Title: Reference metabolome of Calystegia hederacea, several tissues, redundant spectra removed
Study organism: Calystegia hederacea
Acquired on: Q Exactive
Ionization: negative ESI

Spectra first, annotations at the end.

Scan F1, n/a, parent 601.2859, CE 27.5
strong (>30%): 59.014 [C2H3O2-] 71.014 [C3H3O2-] 101.024 [C4H5O3-] 559.275 601.286 [C29H45O13- precursor]
medium (5-30%): 73.029 [C3H5O2-] 83.014 [C4H3O2-] 85.029 [C4H5O2-] 89.024 [C3H5O3-] 95.014 [C5H3O2-] 96.960 99.009 [C4H3O3-] 113.024 [C5H5O3-] 119.035 [C4H7O4-] 125.024 [C6H5O3-] 143.035 [C6H7O4-] 161.046 [C6H9O5-] 191.056 [C7H11O6-] 397.223 439.234 [C23H35O8-] 541.266 [C27H41O11- loss of C2H4O2] 560.278
Scan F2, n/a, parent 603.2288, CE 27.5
strong (>30%): 59.014 [C2H3O2-] 71.014 [C3H3O2-] 73.029 [C3H5O2-] 89.024 [C3H5O3-] 99.009 [C4H3O3-] 149.045 [C5H9O5-] 153.092 [C9H13O2-] 191.056 [C7H11O6-] 203.056 [C8H11O6-] 223.134 [C13H19O3-] 559.238
medium (5-30%): 57.034 [C3H5O-] 85.029 [C4H5O2-] 96.960 101.024 [C4H5O3-] 113.024 [C5H5O3-] 131.035 [C5H7O4-] 165.092 [C10H13O2-] 173.045 205.123 233.066 [C9H13O7-] 517.228
Scan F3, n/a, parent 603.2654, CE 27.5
strong (>30%): 59.014 [C2H3O2-] 71.014 [C3H3O2-] 89.024 [C3H5O3-] 99.009 [C4H3O3-] 113.024 [C5H5O3-] 149.045 [C5H9O5-]
medium (5-30%): 73.029 [C3H5O2-] 85.029 [C4H5O2-] 93.034 [C6H5O-] 95.014 [C5H3O2-] 96.960 98.956 101.024 [C4H5O3-] 119.035 [C4H7O4-] 131.035 [C5H7O4-] 143.035 [C6H7O4-] 161.045 [C6H9O5-] 173.045 [C7H9O5-] 191.056 [C7H11O6-] 233.067 [C9H13O7-] 293.088 [C11H17O9-] 499.292
Scan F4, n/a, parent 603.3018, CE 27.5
strong (>30%): 59.014 [C2H3O2-] 253.093 [C9H17O8-] 289.181 [C18H25O3-] 307.191 [C18H27O4-]
medium (5-30%): 71.014 [C3H3O2-] 89.024 [C3H5O3-] 101.024 [C4H5O3-] 163.113 [C11H15O-] 185.118 [C10H17O3-] 191.144 [C13H19O-] 209.118 [C12H17O3-] 245.191 [C17H25O-] 290.184 308.195
weak (<5%): 113.025 [C5H5O3-] 123.045 125.097 [C8H13O-] 137.097 161.046 207.102 225.113 237.112
Scan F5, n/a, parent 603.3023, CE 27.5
strong (>30%): 59.014 [C2H3O2-] 71.014 [C3H3O2-] 499.291
medium (5-30%): 61.988 73.029 [C3H5O2-] 83.014 [C4H3O2-] 85.030 [C4H5O2-] 89.024 [C3H5O3-] 93.035 [C6H5O-] 96.960 99.009 [C4H3O3-] 101.024 [C4H5O3-] 113.024 [C5H5O3-] 119.035 [C4H7O4-] 173.046 [C7H9O5-] 191.056 [C7H11O6-] 500.296 517.301 553.297 559.312
weak (<5%): 161.046 [C6H9O5-] 337.237
Scan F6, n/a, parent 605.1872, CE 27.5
strong (>30%): 136.017 [C7H4O3-•] 151.040 [C8H7O3-] 357.134
medium (5-30%): 59.014 [C2H3O2-] 71.014 [C3H3O2-] 73.030 [C3H5O2-] 89.024 [C3H5O3-] 99.009 [C4H3O3-] 342.111 358.137 545.264
weak (<5%): 83.014 93.034 96.960 101.024 [C4H5O3-] 113.024 121.030 [C7H5O2-] 122.037 149.045 152.043 173.046 [C7H9O5-] 191.055
Scan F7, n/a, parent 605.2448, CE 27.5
strong (>30%): 59.014 [C2H3O2-] 71.014 [C3H3O2-] 73.029 [C3H5O2-] 89.024 [C3H5O3-] 99.009 [C4H3O3-] 149.045 [C5H9O5-] 191.056 [C7H11O6-] 561.255 [C26H41O13- loss of CO2]
medium (5-30%): 85.029 [C4H5O2-] 87.009 [C3H3O3-] 96.960 101.024 [C4H5O3-] 113.024 [C5H5O3-] 131.035 [C5H7O4-] 161.046 [C6H9O5-] 189.129 [C13H17O-] 203.056 [C8H11O6-] 207.139 [C13H19O2-] 233.066 335.098 519.245 [C24H39O12- loss of C3H2O3] 562.258
Scan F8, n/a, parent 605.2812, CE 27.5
strong (>30%): 59.014 [C2H3O2-] 71.014 [C3H3O2-] 485.239 [C24H37O10-] 503.249 [C24H39O11-]
medium (5-30%): 73.030 [C3H5O2-] 85.029 [C4H5O2-] 89.025 [C3H5O3-] 97.029 [C5H5O2-] 99.009 [C4H3O3-] 101.024 [C4H5O3-] 113.025 [C5H5O3-] 161.045 [C6H9O5-] 173.046 [C7H9O5-] 191.056 [C7H11O6-] 209.154 371.207 504.252 561.253
weak (<5%): 87.009 [C3H3O3-] 93.034 [C6H5O-] 131.035 [C5H7O4-] 149.045 [C5H9O5-]
Scan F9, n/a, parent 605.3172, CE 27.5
strong (>30%): 209.118 [C12H17O3-] 253.092 291.197 [C18H27O3-] 309.207 [C18H29O4-]
medium (5-30%): 59.014 [C2H3O2-] 61.988 71.014 [C3H3O2-] 75.009 [C2H3O3-] 83.014 [C4H3O2-] 89.024 [C3H5O3-] 96.960 101.024 [C4H5O3-] 165.128 [C11H17O-] 247.206 265.215 310.210 545.297 [C27H45O11- loss of C2H4O2]
weak (<5%): 113.024 [C5H5O3-] 161.045 193.159 292.200 445.205
Scan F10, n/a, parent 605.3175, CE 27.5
strong (>30%): 59.014 [C2H3O2-] 197.118 [C11H17O3-] 253.093 [C9H17O8-] 309.207 [C18H29O4-]
medium (5-30%): 61.988 71.014 [C3H3O2-] 89.024 [C3H5O3-] 101.024 [C4H5O3-] 111.082 [C7H11O-] 113.024 [C5H5O3-] 161.045 [C6H9O5-] 169.124 [C10H17O2-] 199.133 211.134 [C12H19O3-] 291.196 310.209
weak (<5%): 78.959 79.957 80.965 96.960 207.102 545.295
Scan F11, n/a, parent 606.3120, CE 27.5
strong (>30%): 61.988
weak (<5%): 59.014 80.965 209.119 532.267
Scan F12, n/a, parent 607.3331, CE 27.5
strong (>30%): 59.014 [C2H3O2-] 503.322 [C26H47O9-] 521.332
medium (5-30%): 71.014 [C3H3O2-] 83.014 [C4H3O2-] 85.030 [C4H5O2-] 101.024 [C4H5O3-] 359.279 504.328 563.344 [C28H51O11- loss of CO2]
weak (<5%): 73.029 89.025 96.960 111.009 113.024 [C5H5O3-] 125.025 191.056 201.151 230.153 299.020 522.336 545.335
Scan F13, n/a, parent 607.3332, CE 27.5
strong (>30%): 59.014 [C2H3O2-] 503.322 [C26H47O9-]
medium (5-30%): 71.014 [C3H3O2-] 85.030 [C4H5O2-] 101.024 [C4H5O3-] 113.024 [C5H5O3-] 201.149 [C11H21O3-] 271.024 299.020 359.279 504.327 521.333 [C26H49O10- loss of C3H2O3]
weak (<5%): 57.034 73.029 [C3H5O2-] 83.014 89.024 96.960 155.107 173.045 191.055 522.335 563.343
Scan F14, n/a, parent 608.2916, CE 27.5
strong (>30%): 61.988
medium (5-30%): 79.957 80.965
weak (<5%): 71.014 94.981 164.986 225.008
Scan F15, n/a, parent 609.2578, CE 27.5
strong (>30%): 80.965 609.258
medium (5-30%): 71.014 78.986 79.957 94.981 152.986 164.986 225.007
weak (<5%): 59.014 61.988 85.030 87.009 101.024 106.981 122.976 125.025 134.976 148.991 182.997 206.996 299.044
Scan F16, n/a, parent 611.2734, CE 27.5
strong (>30%): 80.965 [HO3S-] 611.273 [C27H47O13S- precursor]
medium (5-30%): 61.988 71.014 [C3H3O2-] 79.957 94.981 [CH3O3S-] 122.976 [C2H3O4S-] 148.991 [C4H5O4S-] 152.986 [C3H5O5S-] 164.986 [C4H5O5S-] 225.007 [C6H9O7S-]
weak (<5%): 59.014 [C2H3O2-] 78.986 [CH3O2S-] 85.030 [C4H5O2-] 87.009 [C3H3O3-] 106.981 [C2H3O3S-] 125.024 [C6H5O3-] 134.976 [C3H3O4S-] 135.045 [C8H7O2-] 173.045 191.056 [C7H11O6-] 206.997 [C6H7O6S-]
Scan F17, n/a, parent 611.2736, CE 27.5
strong (>30%): 80.965 [HO3S-] 611.273 [C27H47O13S- precursor]
medium (5-30%): 71.014 [C3H3O2-] 79.957 94.981 [CH3O3S-] 148.991 [C4H5O4S-] 152.986 [C3H5O5S-] 164.986 [C4H5O5S-] 225.007 [C6H9O7S-]
weak (<5%): 59.014 61.988 78.986 [CH3O2S-] 85.029 [C4H5O2-] 87.009 [C3H3O3-] 106.981 [C2H3O3S-] 122.976 [C2H3O4S-] 125.024 [C6H5O3-] 134.976 [C3H3O4S-] 182.997 [C4H7O6S-] 206.997 [C6H7O6S-] 243.016 299.044
Scan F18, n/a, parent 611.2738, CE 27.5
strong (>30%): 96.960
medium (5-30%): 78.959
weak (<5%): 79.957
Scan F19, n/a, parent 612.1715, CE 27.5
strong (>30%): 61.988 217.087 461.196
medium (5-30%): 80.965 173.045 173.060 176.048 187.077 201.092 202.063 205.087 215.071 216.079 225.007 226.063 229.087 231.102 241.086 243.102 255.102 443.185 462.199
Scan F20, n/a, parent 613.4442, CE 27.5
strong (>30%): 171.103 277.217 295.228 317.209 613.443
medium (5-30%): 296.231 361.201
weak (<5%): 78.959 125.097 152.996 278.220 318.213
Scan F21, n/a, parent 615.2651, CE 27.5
strong (>30%): 59.014 [C2H3O2-] 71.014 [C3H3O2-] 89.024 [C3H5O3-] 99.009 [C4H3O3-] 149.045 [C5H9O5-] 191.056 [C7H11O6-]
medium (5-30%): 61.988 73.029 [C3H5O2-] 85.030 [C4H5O2-] 96.960 101.024 [C4H5O3-] 113.024 [C5H5O3-] 125.024 [C6H5O3-] 131.035 [C5H7O4-] 161.045 [C6H9O5-] 171.102 [C9H15O3-] 173.045 [C7H9O5-] 203.056 [C8H11O6-] 207.102 225.114 [C12H17O4-] 233.066 [C9H13O7-] 571.272
Scan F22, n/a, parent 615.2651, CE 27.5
strong (>30%): 59.014 [C2H3O2-] 71.014 [C3H3O2-] 73.029 [C3H5O2-] 89.024 [C3H5O3-] 99.009 [C4H3O3-] 149.046 [C5H9O5-] 191.056 [C7H11O6-]
medium (5-30%): 85.029 [C4H5O2-] 96.960 101.024 [C4H5O3-] 113.024 [C5H5O3-] 125.024 [C6H5O3-] 131.035 [C5H7O4-] 161.045 [C6H9O5-] 171.103 [C9H15O3-] 173.045 [C7H9O5-] 203.056 [C8H11O6-] 207.103 [C12H15O3-] 225.112 233.067 [C9H13O7-] 571.274
weak (<5%): 61.988
Scan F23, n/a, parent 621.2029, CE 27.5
strong (>30%): 161.024 [C9H5O3-] 459.150 [C20H27O12-]
medium (5-30%): 133.029 [C8H5O2-] 135.045 [C8H7O2-] 179.035 [C9H7O4-] 460.154 621.202 [C26H37O17- precursor]
weak (<5%): 59.014 [C2H3O2-] 71.014 89.024 96.960 101.024 121.029 162.028 191.056 577.248
Scan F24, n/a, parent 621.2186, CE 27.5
strong (>30%): 59.014 [C2H3O2-] 339.123
medium (5-30%): 71.014 [C3H3O2-] 96.960 191.056 [C7H11O6-] 281.081 309.077 [C18H13O5-] 323.093 [C19H15O5-] 324.100 340.127 517.263 535.273
weak (<5%): 85.029 89.024 [C3H5O3-] 101.025 [C4H5O3-] 113.024 [C5H5O3-] 151.003 173.046 263.071 308.104 312.027 559.148
Scan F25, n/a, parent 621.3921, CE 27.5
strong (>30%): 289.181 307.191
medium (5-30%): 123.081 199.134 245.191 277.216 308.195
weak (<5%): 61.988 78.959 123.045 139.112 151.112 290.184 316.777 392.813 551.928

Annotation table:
F1 (601.2859): C29H45O13-; most likely C29H46O13 as [M-H]-. No structure assigned.
F2 (603.2288): C27H39O15-; most likely C27H40O15 as [M-H]-. No structure assigned. Confidence 0.96.
Chance of each structure for C27H40O15 [M-H]-: CC1=CC(=O)CC(C)(C)C1(O)C=CC(C)OC1OC(COC(=O)CC(=O)O)C(O)C(O)C1OC1OCC(O)(CO)C1O (in silico), p=11%; none of these, p=89%
F3 (603.2654): Composition C28H43O14-; not identified further.
F4 (603.3018): Composition C29H47O13-; not identified further. Confidence 0.95.
F5 (603.3023): C29H47O13-; most likely C29H48O13 as [M-H]-. No structure assigned. Class: Prenol lipids.
F6 (605.1872): C29H33O14-; most likely C29H34O14 as [M-H]-. No structure assigned. Class: Lignan glycosides. Confidence 0.97.
Chance of each structure for C29H34O14 [M-H]-: COc1cc(C2OCC3C(c4ccc(OC5OC(COC(=O)CC(=O)O)C(O)C(O)C5O)c(OC)c4)OCC23)ccc1O (in silico), p=22%; none of these, p=78%
F7 (605.2448): C27H41O15-; most likely C27H42O15 as [M-H]-. No structure assigned. Confidence 0.97.
Chance of each structure for C27H42O15 [M-H]-: CC(CCC1C(CO)=CC(=O)CC1(C)C)OC1OC(COC(=O)CC(=O)O)C(O)C(O)C1OC1OCC(O)(CO)C1O, p=15%; none of these, p=85%
F8 (605.2812): Composition C28H45O14-; not identified further. Confidence 0.96.
F9 (605.3172): Composition C29H49O13-; not identified further. Confidence 0.91.
F10 (605.3175): Composition C29H49O13-; not identified further.
F11 (606.3120): Not annotated.
F12 (607.3331): C29H51O13-; most likely C29H52O13 as [M-H]-. No structure assigned.
F13 (607.3332): C29H51O13-; most likely C29H52O13 as [M-H]-. No structure assigned.
F14 (608.2916): Unknown.
F15 (609.2578): Unassigned.
F16 (611.2734): Composition C27H47O13S-; not identified further. Confidence 0.93.
F17 (611.2736): C27H47O13S-; most likely C27H48O13S as [M-H]-. No structure assigned.
F18 (611.2738): Unknown.
F19 (612.1715): Not annotated.
F20 (613.4442): Unknown.
F21 (615.2651): Composition C29H43O14-; not identified further.
F22 (615.2651): Composition C29H43O14-; not identified further. Confidence 0.93.
F23 (621.2029): C26H37O17-; most likely C26H38O17 as [M-H]-. No structure assigned. Class: Fatty Acyls. Confidence 0.99.
F24 (621.2186): Composition C30H37O14-; not identified further.
F25 (621.3921): Unknown.
